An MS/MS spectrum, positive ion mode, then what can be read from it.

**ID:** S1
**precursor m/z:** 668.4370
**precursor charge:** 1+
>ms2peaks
88.0392 53.7 (C3H6NO2+)
101.0594 13.3 (C5H9O2+)
107.0854 13.2 (C8H11+)
111.0805 33.1 (C7H11O+)
119.0855 20.7 (C9H11+)
121.1012 29.2 (C9H13+)
133.1012 19.1 (C10H13+)
137.0964 26.5 (C9H13O+)
155.1068 100.0 (C9H15O2+)
161.0964 53.8 (C11H13O+)
165.0910 15.5 (C10H13O2+)
167.1071 19.9 (C10H15O2+)
175.1487 16.6 (C13H19+)
179.1066 22.9 (C11H15O2+)
185.1185 16.6
193.1232 11.0 (C12H17O2+)
197.1177 15.2 (C11H17O3+)
203.1081 11.9
211.1328 23.5 (C12H19O3+)
215.1281 26.5 (C11H19O4+)
221.1188 12.3
261.1489 34.7 (C16H21O3+)
279.1594 34.0 (C16H23O4+)
280.1908 24.3 (C16H26NO3+)
298.2017 61.0 (C16H28NO4+)
336.2542 22.9 (C20H34NO3+)
354.2628 16.2
650.4545 15.0
-> The ion is C36H62NO10+. (p = 0.93). It comes off at 729 s.

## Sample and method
Source given for the study: environmental samples
Mass spectrometer: Q Exactive
Preparation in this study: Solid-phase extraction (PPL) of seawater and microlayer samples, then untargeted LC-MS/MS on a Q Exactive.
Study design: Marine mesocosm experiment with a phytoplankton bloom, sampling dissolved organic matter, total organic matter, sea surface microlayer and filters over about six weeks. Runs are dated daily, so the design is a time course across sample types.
Extract: solid-phase extraction (PPL)
Material: total organic matter
Setting: seaspray mesocosm
Data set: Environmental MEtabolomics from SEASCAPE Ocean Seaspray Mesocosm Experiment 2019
Keywords: Environmental Metabolomics, Seaspray Aerosol, DOM, Dissolved Organic Matter, Exometabolome
Repository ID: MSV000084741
